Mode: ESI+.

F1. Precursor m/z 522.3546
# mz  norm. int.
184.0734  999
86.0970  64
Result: Composition C26H53NO7P+; not identified further. Likely class: Glycerophospholipids. RT 1.4 min. Energy setting: 30.
Peaks: 184.0734: C5H15NO4P+; 86.0970: C5H12N+

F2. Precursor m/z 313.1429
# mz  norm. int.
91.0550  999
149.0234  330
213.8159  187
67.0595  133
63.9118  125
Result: Benzyl butyl phthalate, CCCCOC(=O)c1ccccc1C(=O)OCc1ccccc1 or a close isomer (C19H20O4, [M+H]+). RT 1.3 min. Energy setting: 30.
Peaks: 149.0234: C8H5O3+ (loss of C11H16O); 91.0550: C7H7+
Possible structures for C19H20O4 [M+H]+ (probability): Benzyl butyl phthalate, CCCCOC(=O)c1ccccc1C(=O)OCc1ccccc1 (0.92); none of these (0.08)

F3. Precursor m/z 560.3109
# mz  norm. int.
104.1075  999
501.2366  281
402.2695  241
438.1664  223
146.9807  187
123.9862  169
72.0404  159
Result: Lipid LPC 18:1 (C26H52NO7P, [M+K]+); chains and positions are not fixed. This ion alone may not settle the call. RT 1.5 min. Energy setting: 30.
Peaks: 104.1075: C5H14NO+

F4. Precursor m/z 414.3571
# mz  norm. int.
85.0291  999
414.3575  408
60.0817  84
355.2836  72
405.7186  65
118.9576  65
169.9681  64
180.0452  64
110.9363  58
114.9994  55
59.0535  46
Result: acylcarnitine; CAR 17:0; C24H47NO4; [M+H]+. RT 1.5 min. Energy setting: 30.
Peaks: 414.3575: C24H48NO4+ precursor; 85.0291: C4H5O2+; 60.0817: C3H10N+

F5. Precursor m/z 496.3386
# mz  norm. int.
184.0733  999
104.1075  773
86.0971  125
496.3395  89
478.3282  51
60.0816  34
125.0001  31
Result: Level 3: LPC 16:0 | C24H50NO7P | [M+H]+. Branching and the place of the chain on the backbone are not determined. RT 1.5 min. Energy setting: 30.
Peaks: 496.3395: C24H51NO7P+ precursor; 184.0733: C5H15NO4P+; 104.1075: C5H14NO+; 86.0971: C5H12N+

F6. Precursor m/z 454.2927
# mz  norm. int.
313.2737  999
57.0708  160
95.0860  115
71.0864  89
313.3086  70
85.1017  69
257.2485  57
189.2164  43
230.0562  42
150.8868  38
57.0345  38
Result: Fragments are those of a lysophosphatidylethanolamine. Mass fits LPE 16:0, C21H44NO7P, as [M+H]+. RT 1.4 min. Energy setting: 30.
Peaks: 313.2737: C19H37O3+ (loss of C2H8NO4P); 257.2485: C16H33O2+ (loss of C5H12NO5P); 95.0860: C7H11+; 85.1017: C6H13+; 71.0864: C5H11+; 57.0708: C4H9+

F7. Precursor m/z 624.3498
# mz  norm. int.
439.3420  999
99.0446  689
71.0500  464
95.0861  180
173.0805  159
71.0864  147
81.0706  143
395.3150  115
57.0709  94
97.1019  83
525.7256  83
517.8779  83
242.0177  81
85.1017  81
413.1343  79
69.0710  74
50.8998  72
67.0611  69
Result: Composition C29H55NO11P+; not identified further. Likely class: Glycerophospholipids. RT 1.5 min. Energy setting: 30.
Peaks: 439.3420: C26H47O5+ (loss of C3H8NO6P); 99.0446: C5H7O2+; 97.1019: C7H13+; 95.0861: C7H11+; 85.1017: C6H13+; 81.0706: C6H9+; 71.0864: C5H11+; 71.0500: C4H7O+; 69.0710: C5H9+; 57.0709: C4H9+

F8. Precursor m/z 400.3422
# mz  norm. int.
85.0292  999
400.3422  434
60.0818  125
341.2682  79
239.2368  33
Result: Composition C23H46NO4+; not identified further. RT 1.3 min. Energy setting: 30.
Peaks: 400.3422: C23H46NO4+ precursor; 85.0292: C4H5O2+; 60.0818: C3H10N+

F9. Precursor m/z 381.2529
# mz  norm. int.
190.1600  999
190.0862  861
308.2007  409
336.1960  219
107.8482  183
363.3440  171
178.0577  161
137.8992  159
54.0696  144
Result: C24H33N2O2+; most likely C24H32N2O2 as [M+H]+. No structure assigned. RT 1.4 min. Energy setting: 30.
Peaks: 336.1960: C22H26NO2+ (loss of C2H7N); 308.2007: C21H26NO+ (loss of C3H7NO); 190.1600: C13H20N+ (loss of C11H13NO2); 190.0862: C11H12NO2+ (loss of C13H21N)
Possible structures for C24H32N2O2 [M+H]+ (probability): CCC(Cc1ccc(C)cc1)(C(=O)c1ccc(N2CCOCC2)cc1)N(C)C (0.46); CCC(Cc1cccc(C)c1)(C(=O)c1ccc(N2CCOCC2)cc1)N(C)C (0.07); CCC(Cc1ccccc1C)(C(=O)c1ccc(N2CCOCC2)cc1)N(C)C (0.04); CCCC(Cc1ccccc1)(C(=O)c1ccc(N2CCOCC2)cc1)N(C)C (0.03); none of these (0.40)

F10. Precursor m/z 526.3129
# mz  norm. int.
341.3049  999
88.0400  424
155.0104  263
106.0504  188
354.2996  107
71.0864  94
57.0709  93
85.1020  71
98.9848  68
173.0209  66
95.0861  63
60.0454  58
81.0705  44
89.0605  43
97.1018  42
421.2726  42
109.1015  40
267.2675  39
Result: Tentative: LPS 18:0 (C24H48NO9P, [M+H]+). RT 1.5 min. Energy setting: 30.
Peaks: 421.2726: C21H42O6P+ (loss of C3H7NO3); 341.3049: C21H41O3+ (loss of C3H8NO6P); 173.0209: C3H10O6P+; 155.0104: C3H8O5P+; 109.1015: C8H13+; 106.0504: C3H8NO3+; 98.9848: H4O4P+; 97.1018: C7H13+; 95.0861: C7H11+

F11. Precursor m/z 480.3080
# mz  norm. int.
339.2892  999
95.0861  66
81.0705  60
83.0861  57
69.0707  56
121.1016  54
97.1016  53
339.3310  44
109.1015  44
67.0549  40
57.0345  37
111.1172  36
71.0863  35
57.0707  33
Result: [M+H]+ of LPE 18:1, C23H46NO7P (rule-based lipid annotation). RT 1.5 min. Energy setting: 30.
Peaks: 339.2892: C21H39O3+ (loss of C2H8NO4P); 121.1016: C9H13+; 109.1015: C8H13+; 97.1016: C7H13+; 95.0861: C7H11+; 83.0861: C6H11+; 81.0705: C6H9+; 69.0707: C5H9+

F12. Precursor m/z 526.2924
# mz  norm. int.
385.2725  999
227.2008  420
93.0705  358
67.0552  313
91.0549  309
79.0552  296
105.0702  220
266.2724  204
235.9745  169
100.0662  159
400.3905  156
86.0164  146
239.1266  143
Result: [M+H]+ of LPE 22:6, C27H44NO7P (rule-based lipid annotation). RT 1.2 min. Energy setting: 30.
Peaks: 227.2008: C14H27O2+; 105.0702: C8H9+; 93.0705: C7H9+; 91.0549: C7H7+; 79.0552: C6H7+; 67.0552: C5H7+

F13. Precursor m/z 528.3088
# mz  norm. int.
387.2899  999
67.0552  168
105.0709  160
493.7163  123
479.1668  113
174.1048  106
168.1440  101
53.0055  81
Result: [M+H]+ of LPE 22:5, C27H46NO7P (rule-based lipid annotation). RT 1.3 min. Energy setting: 30.
Peaks: 387.2899: C25H39O3+ (loss of C2H8NO4P); 105.0709: C8H9+; 67.0552: C5H7+

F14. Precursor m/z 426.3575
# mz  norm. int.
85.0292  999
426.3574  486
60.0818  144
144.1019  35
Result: Composition C25H48NO4+; not identified further. RT 1.4 min. Energy setting: 30.
Peaks: 426.3574: C25H48NO4+ precursor; 85.0292: C4H5O2+; 60.0818: C3H10N+

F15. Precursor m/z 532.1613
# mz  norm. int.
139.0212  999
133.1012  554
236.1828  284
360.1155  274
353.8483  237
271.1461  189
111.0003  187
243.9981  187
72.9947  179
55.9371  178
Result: Composition C30H30NO4S2+; not identified further. This ion alone may not settle the call. RT 1.3 min. Energy setting: 30.
Peaks: 139.0212: C7H7OS+; 133.1012: C10H13+

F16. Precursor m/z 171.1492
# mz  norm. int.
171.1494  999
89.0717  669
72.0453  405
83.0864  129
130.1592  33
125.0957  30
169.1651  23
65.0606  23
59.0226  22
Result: C9H19N2O+; most likely C9H18N2O as [M+H]+. No structure assigned. RT 1.5 min. Energy setting: 30.
Peaks: 171.1494: C9H19N2O+ precursor; 125.0957: C8H13O+ (loss of CH6N2); 89.0717: C3H9N2O+ (loss of C6H10); 83.0864: C6H11+ (loss of C3H8N2O); 72.0453: C3H6NO+ (loss of C6H13N)
Possible structures for C9H18N2O [M+H]+ (probability): 3-Cyclohexyl-1,1-dimethylurea, CN(C)C(=O)NC1CCCCC1 (0.36); none of these (0.64)

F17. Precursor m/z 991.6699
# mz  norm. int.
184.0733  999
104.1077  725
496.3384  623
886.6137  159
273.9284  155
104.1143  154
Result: Composition C48H101N2O14P2+; not identified further. RT 1.4 min. Energy setting: 30.
Peaks: 273.9284: C4H4O10P2+•; 184.0733: C5H15NO4P+; 104.1077: C5H14NO+

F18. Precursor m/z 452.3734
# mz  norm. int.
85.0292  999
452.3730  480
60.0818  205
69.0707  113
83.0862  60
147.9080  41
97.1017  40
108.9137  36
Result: Composition C27H50NO4+; not identified further. Likely class: Fatty Acyls. RT 1.5 min. Energy setting: 30.
Peaks: 452.3730: C27H50NO4+ precursor; 97.1017: C7H13+; 85.0292: C4H5O2+; 83.0862: C6H11+; 69.0707: C5H9+; 60.0818: C3H10N+

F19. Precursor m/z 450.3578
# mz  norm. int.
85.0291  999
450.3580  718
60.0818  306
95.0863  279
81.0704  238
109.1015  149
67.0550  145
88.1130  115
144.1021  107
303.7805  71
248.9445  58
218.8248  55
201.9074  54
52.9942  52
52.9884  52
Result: Composition C27H48NO4+; not identified further. Likely class: Fatty Acyls. RT 1.3 min. Energy setting: 30.
Peaks: 450.3580: C27H48NO4+ precursor; 144.1021: C7H14NO2+; 109.1015: C8H13+; 95.0863: C7H11+; 88.1130: C5H14N+; 85.0291: C4H5O2+; 81.0704: C6H9+; 67.0550: C5H7+; 60.0818: C3H10N+

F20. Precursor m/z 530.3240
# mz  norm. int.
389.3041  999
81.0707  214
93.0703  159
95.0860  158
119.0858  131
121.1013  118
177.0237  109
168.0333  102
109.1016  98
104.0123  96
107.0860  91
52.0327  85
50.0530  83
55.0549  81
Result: [M+H]+ of LPE 22:4, C27H48NO7P (rule-based lipid annotation). RT 1.5 min. Energy setting: 30.
Peaks: 121.1013: C9H13+; 119.0858: C9H11+; 109.1016: C8H13+; 107.0860: C8H11+; 95.0860: C7H11+; 93.0703: C7H9+; 81.0707: C6H9+; 55.0549: C4H7+

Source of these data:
Sample origin: Homo sapiens
MS platform: Thermo Q Exactive Orbitrap
This injection: extract: methanol; method: reversed-phase C18, positive mode; clinical group: MSUD after liver transplant; material: whole blood; chromatography: Reversed phase; Phenomenex Kinetex C18 (30 x 2.1mm,1.7um); disease state: MSUD with transplant
Study: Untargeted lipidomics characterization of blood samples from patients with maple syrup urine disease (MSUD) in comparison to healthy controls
